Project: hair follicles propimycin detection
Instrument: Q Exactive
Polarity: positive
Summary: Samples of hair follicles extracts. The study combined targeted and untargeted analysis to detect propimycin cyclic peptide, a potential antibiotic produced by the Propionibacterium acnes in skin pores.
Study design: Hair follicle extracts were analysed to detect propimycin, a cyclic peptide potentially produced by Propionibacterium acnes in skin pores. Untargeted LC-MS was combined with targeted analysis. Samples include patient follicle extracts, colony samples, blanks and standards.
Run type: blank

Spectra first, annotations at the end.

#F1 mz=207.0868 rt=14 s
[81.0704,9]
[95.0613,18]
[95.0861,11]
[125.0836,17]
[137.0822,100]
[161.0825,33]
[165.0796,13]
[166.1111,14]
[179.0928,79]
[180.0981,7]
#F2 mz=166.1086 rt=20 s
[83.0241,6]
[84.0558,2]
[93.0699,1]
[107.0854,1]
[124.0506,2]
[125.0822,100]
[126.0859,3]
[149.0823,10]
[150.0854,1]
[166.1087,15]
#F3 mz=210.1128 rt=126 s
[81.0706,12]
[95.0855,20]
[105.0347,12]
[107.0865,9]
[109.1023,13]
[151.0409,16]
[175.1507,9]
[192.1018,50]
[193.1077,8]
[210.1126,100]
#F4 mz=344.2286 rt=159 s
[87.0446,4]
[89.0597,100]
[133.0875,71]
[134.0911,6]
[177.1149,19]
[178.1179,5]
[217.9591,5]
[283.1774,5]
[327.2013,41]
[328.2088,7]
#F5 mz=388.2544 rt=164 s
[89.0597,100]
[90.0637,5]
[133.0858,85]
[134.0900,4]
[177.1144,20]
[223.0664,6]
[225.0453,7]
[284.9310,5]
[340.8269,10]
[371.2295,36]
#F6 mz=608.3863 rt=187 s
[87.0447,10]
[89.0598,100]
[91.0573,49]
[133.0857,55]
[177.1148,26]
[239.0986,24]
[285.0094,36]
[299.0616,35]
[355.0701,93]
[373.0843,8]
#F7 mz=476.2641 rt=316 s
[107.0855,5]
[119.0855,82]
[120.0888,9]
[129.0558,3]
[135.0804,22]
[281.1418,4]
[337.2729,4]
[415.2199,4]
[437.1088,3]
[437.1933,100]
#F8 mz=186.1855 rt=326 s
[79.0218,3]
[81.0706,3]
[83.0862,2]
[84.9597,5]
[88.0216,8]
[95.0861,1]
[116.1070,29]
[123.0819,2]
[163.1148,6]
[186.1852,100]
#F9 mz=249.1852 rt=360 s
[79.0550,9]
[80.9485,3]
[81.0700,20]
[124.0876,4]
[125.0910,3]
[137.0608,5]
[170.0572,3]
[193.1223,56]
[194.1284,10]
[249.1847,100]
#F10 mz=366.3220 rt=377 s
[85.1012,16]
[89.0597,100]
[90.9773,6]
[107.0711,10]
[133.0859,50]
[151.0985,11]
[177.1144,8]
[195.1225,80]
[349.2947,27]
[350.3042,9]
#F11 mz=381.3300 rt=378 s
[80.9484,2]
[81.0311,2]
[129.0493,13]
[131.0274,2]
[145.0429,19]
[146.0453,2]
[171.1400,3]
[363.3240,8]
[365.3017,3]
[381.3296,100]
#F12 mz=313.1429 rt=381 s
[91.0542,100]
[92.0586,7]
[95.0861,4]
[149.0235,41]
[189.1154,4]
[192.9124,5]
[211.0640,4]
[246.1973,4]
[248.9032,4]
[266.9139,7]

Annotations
F1 (207.0868): Composition C9H11N4O2+; not identified further.
Peak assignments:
- 179.0928 C8H11N4O+ (loss of CO)
- 161.0825 C8H9N4+ (loss of CH2O2)
- 137.0822 C6H9N4+ (loss of C3H2O2)
- 95.0861 C7H11+
- 95.0613 C5H7N2+
- 81.0704 C6H9+
F2 (166.1086): Composition C7H12N5+; not identified further.
Peak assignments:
- 166.1087 C7H12N5+ (precursor)
- 149.0823 C7H9N4+ (loss of NH3)
- 125.0822 C5H9N4+ (loss of C2H3N)
F3 (210.1128): Composition C11H16NO3+; not identified further.
Peak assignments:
- 210.1126 C11H16NO3+ (precursor)
- 192.1018 C11H14NO2+ (loss of H2O)
- 109.1023 C8H13+
- 107.0865 C8H11+
- 105.0347 C7H5O+
- 95.0855 C7H11+
- 81.0706 C6H9+
Structure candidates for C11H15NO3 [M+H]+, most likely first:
- 0.07 CN1C(=O)C2(C)C3CCC(O3)C2(C)C1=O
- 0.03 N,N-bis(2-hydroxyethyl)benzamide, O=C(c1ccccc1)N(CCO)CCO
- 0.90 other
F4 (344.2286): Composition C14H34NO8+; not identified further. Likely class: Organooxygen compounds.
Peak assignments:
- 327.2013 C14H31O8+ (loss of NH3)
- 283.1774 C12H27O7+ (loss of C2H7NO)
- 89.0597 C4H9O2+
- 87.0446 C4H7O2+
F5 (388.2544): Composition C16H38NO9+; not identified further.
Peak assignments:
- 371.2295 C16H35O9+ (loss of NH3)
- 133.0858 C6H13O3+
- 89.0597 C4H9O2+
F6 (608.3863): Composition C26H58NO14+; not identified further.
Peak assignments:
- 299.0616 C9H15O11+
- 133.0857 C6H13O3+
- 89.0598 C4H9O2+
- 87.0447 C4H7O2+
F7 (476.2641): Not annotated.
F8 (186.1855): C11H24NO+; most likely C11H23NO as [M+H]+. No structure assigned.
Peak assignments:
- 186.1852 C11H24NO+ (precursor)
- 116.1070 C6H14NO+ (loss of C5H10)
- 95.0861 C7H11+ (loss of C4H13NO)
- 83.0862 C6H11+
- 81.0706 C6H9+
Structure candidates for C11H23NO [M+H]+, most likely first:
- 0.11 N-pentylhexanamide, CCCCCNC(=O)CCCCC
- 0.10 N-[(2S)-2-methylbutyl]hexanamide, CCCCCC(=O)NCC(C)CC
- 0.08 CCC(C)CNC(=O)C(C)C(C)C (in silico)
- 0.07 3-methyl-N-(2-methylbutyl)pentanamide, CCC(C)CNC(=O)CC(C)CC
- 0.64 other
F9 (249.1852): C16H25O2+; most likely C16H24O2 as [M+H]+. No structure assigned.
Peak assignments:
- 249.1847 C16H25O2+ (precursor)
- 193.1223 C12H17O2+ (loss of C4H8)
- 137.0608 C8H9O2+
- 81.0700 C6H9+
- 79.0550 C6H7+
Structure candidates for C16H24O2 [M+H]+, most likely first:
- 0.35 3',5'-Bis(tert-butyl)-4'-hydroxyacetophenone, CC(=O)c1cc(C(C)(C)C)c(O)c(C(C)(C)C)c1
- 0.65 other
F10 (366.3220): C19H44NO5+; most likely C19H40O5 as [M+NH4]+. No structure assigned.
Peak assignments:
- 349.2947 C19H41O5+ (loss of NH3)
- 195.1225 C8H19O5+
- 107.0711 C4H11O3+
- 85.1012 C6H13+
Structure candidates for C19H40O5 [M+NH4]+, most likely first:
- 0.49 2-[2-[2-(2-undecoxyethoxy)ethoxy]ethoxy]ethanol, CCCCCCCCCCCOCCOCCOCCOCCO
- 0.51 other
F11 (381.3300): Unassigned.
F12 (313.1429): [M+H]+ of C19H20O4: Benzyl butyl phthalate, CCCCOC(=O)c1ccccc1C(=O)OCc1ccccc1, or an isomer much like it.
Peak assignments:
- 149.0235 C8H5O3+
- 91.0542 C7H7+
Structure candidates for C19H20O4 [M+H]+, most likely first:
- 0.92 Benzyl butyl phthalate, CCCCOC(=O)c1ccccc1C(=O)OCc1ccccc1
- 0.08 other
